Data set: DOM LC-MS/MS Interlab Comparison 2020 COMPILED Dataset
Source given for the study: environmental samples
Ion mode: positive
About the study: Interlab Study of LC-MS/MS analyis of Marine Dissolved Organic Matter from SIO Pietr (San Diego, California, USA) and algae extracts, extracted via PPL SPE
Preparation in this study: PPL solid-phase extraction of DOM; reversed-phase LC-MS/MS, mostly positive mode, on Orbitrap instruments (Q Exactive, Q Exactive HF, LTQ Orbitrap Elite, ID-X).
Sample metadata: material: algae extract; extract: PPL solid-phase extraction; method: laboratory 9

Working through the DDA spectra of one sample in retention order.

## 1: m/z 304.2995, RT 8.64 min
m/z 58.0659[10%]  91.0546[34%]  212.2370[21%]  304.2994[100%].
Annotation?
Peaks explained: 212.2370 C14H30N+, 91.0546 C7H7+, 58.0659 C3H8N+. [M]+ of C21H38N: Benzododecinium, CCCCCCCCCCCC[N+](C)(C)Cc1ccccc1, or an isomer much like it. Likely class: Benzene and substituted derivatives.
Possible structures for C21H38N [M]+ (probability): Benzododecinium, CCCCCCCCCCCC[N+](C)(C)Cc1ccccc1, p=0.48; other, p=0.52

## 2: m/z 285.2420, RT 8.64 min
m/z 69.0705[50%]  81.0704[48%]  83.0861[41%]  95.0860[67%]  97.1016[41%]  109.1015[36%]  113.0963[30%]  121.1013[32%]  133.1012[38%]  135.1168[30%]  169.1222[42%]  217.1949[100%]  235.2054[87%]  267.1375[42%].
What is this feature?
Fragment formulas: 235.2054 C16H27O+, 217.1949 C16H25+, 97.1016 C7H13+, 95.0860 C7H11+, 81.0704 C6H9+, 69.0705 C5H9+. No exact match. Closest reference: Methyl 12-hydroxyoctadecanoate, CCCCCCC(O)CCCCCCCCCCC(=O)OC ([M+H]+ 315.2894), shifted by -30.0470 (-C2H6). That gives C17H32O3 ([M+H]+). Treat the relationship as a lead only.

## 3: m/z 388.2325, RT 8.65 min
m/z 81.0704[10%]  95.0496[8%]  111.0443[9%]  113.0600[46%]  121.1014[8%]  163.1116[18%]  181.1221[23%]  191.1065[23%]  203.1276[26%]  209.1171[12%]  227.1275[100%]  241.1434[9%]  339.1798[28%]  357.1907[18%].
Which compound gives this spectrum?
Assigned ions: 339.1798 C18H27O6+, 227.1275 C12H19O4+, 113.0600 C6H9O2+. Ion C19H34NO7+, likely [M+NH4]+ of C19H30O7; structure open.

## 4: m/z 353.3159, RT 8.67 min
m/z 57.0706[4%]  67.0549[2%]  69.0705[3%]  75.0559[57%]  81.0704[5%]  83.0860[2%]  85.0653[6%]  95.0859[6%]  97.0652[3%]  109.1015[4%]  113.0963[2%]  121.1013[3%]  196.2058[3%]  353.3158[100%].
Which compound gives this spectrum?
Assigned ions: 109.1015 C8H13+, 95.0859 C7H11+, 85.0653 C5H9O+, 81.0704 C6H9+, 75.0559 C2H7N2O+, 57.0706 C4H9+. Ion formula C21H41N2O2+; adduct and structure open.

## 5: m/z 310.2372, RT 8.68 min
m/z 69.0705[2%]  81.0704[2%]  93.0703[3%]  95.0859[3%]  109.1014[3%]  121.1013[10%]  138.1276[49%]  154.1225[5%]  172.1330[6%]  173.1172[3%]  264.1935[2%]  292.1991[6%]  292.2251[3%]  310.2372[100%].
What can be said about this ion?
Fragment formulas: 172.1330 C9H18NO2+, 154.1225 C9H16NO+, 138.1276 C9H16N+, 121.1013 C9H13+, 109.1014 C8H13+, 95.0859 C7H11+. Ion formula C18H32NO3+; adduct and structure open.

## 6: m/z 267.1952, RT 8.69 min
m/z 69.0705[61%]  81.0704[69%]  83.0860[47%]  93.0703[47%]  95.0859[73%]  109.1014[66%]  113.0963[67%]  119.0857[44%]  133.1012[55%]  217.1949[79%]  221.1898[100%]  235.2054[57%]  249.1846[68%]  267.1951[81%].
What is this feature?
Peaks explained: 249.1846 C16H25O2+, 221.1898 C15H25O+, 113.0963 C7H13O+, 109.1014 C8H13+, 95.0859 C7H11+, 81.0704 C6H9+. Ion formula C16H27O3+; adduct and structure open.

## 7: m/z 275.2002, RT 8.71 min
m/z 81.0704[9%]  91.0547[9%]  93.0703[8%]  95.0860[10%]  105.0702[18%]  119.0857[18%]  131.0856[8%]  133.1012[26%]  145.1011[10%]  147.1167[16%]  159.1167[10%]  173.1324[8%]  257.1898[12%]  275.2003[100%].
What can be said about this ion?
Fragment formulas: 133.1012 C10H13+, 119.0857 C9H11+. Ion formula C18H27O2+; adduct and structure open. Likely class: Fatty Acyls.

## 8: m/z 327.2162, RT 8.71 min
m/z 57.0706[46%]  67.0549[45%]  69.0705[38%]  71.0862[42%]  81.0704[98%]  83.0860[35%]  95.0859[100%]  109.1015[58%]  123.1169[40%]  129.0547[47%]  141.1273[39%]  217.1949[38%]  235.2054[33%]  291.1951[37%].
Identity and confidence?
Main product ions: 95.0859 C7H11+, 81.0704 C6H9+. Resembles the [M+H]+ spectrum of Nephrosteranic acid (CCCCCCCCCCCC1OC(=O)C(C)C1C(=O)O, m/z 299.2217); the precursor differs by +CO. Likely C18H30O5, observed as [M+H]+. Treat the relationship as a lead only.

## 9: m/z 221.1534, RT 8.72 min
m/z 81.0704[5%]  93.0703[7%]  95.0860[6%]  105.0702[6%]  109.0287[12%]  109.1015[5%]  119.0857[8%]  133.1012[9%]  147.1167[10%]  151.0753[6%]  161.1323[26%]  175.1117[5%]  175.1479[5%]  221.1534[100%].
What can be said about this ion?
Peaks explained: 161.1323 C12H17+, 147.1167 C11H15+, 133.1012 C10H13+, 109.0287 C6H5O2+. Ion formula C14H21O2+; adduct and structure open.

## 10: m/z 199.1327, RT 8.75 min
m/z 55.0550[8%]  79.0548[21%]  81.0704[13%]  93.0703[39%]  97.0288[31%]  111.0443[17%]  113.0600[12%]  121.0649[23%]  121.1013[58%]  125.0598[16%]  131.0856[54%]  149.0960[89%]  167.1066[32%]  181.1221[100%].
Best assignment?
Main product ions: 181.1221 C11H17O2+, 149.0960 C10H13O+, 121.1013 C9H13+. Ion formula C11H19O3+; adduct and structure open.

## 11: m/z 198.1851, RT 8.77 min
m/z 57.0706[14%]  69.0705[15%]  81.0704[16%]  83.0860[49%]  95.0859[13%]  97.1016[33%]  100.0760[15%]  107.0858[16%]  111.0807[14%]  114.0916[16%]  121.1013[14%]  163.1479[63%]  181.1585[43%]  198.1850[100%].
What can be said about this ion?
Fragments: 181.1585 C12H21O+, 163.1479 C12H19+, 114.0916 C6H12NO+, 97.1016 C7H13+, 83.0860 C6H11+, 81.0704 C6H9+. Ion formula C12H24NO+; adduct and structure open.

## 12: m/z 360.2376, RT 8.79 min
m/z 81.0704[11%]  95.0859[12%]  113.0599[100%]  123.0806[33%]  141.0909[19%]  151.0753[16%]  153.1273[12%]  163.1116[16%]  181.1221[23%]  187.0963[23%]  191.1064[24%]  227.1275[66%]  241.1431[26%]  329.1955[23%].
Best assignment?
Peaks explained: 227.1275 C12H19O4+, 113.0599 C6H9O2+. Best ion formula, uncertain: C18H34NO6+.

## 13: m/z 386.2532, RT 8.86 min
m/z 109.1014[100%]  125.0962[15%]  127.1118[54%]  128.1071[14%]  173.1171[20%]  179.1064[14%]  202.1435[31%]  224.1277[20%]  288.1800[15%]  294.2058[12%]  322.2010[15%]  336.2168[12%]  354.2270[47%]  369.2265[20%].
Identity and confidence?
Peaks explained: 354.2270 C19H32NO5+, 127.1118 C8H15O+, 109.1014 C8H13+. Ion formula C20H36NO6+; adduct and structure open.

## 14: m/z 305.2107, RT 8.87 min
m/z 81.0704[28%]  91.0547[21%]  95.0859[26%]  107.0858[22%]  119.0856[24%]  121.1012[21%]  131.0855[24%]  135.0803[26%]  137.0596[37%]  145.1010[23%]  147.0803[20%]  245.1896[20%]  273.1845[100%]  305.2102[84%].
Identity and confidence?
Peaks explained: 273.1845 C18H25O2+, 137.0596 C8H9O2+. Ion formula C19H29O3+; adduct and structure open.

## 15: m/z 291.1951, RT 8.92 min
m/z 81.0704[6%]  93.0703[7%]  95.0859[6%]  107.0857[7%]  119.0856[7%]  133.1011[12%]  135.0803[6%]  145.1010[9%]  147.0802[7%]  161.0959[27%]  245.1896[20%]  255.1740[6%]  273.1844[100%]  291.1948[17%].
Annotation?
Fragment formulas: 273.1844 C18H25O2+, 161.0959 C11H13O+. Ion formula C18H27O3+; adduct and structure open.

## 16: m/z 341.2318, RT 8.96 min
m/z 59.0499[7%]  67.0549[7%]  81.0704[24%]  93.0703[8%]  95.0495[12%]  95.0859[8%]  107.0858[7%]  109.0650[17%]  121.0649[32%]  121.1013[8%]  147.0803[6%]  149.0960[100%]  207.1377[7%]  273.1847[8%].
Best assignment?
Peaks explained: 149.0960 C10H13O+, 121.0649 C8H9O+, 109.0650 C7H9O+, 81.0704 C6H9+. Ion C19H33O5+, likely [M+H]+ of C19H32O5; structure open.

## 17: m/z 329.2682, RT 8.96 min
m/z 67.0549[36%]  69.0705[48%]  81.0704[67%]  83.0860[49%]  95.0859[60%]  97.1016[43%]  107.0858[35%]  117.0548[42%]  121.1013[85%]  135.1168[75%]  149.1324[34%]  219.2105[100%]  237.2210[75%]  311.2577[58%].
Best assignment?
Peaks explained: 237.2210 C16H29O+, 219.2105 C16H27+, 121.1013 C9H13+. Ion C19H37O4+, likely [M+H]+ of C19H36O4; structure open. Likely class: Glycerolipids.

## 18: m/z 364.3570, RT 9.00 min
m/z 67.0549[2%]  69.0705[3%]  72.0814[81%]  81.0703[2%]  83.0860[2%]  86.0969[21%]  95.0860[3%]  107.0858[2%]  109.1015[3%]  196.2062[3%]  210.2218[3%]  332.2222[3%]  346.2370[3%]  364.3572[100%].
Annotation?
Main product ions: 86.0969 C5H12N+, 72.0814 C4H10N+. Ion formula C24H46NO+; adduct and structure open.
Possible structures for C24H47NO2 [M+H-H2O]+ (probability): 3-methyl-2-[[(Z)-octadec-9-enyl]amino]pentanoic acid, CCCCCCCCC=CCCCCCCCCNC(C(=O)O)C(C)CC, p=0.08; 4-methyl-2-[[(Z)-octadec-9-enyl]amino]pentanoic acid, CCCCCCCCC=CCCCCCCCCNC(CC(C)C)C(=O)O, p=0.05; other, p=0.87

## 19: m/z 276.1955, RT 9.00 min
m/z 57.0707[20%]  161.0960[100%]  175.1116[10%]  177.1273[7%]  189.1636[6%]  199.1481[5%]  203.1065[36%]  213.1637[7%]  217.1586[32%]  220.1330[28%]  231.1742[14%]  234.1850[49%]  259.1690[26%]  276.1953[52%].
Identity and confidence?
Main product ions: 234.1850 C15H24NO+, 203.1065 C13H15O2+, 161.0960 C11H13O+. Ion formula C17H26NO2+; adduct and structure open.

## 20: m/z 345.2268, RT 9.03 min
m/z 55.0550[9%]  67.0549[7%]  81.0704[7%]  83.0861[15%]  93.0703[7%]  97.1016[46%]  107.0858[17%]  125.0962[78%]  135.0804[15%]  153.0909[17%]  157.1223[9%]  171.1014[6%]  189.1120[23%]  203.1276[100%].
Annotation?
Peaks explained: 203.1276 C10H19O4+, 189.1120 C9H17O4+, 153.0909 C9H13O2+, 125.0962 C8H13O+, 107.0858 C8H11+, 97.1016 C7H13+. Ion C18H33O6+, likely [M+H]+ of C18H32O6; structure open.
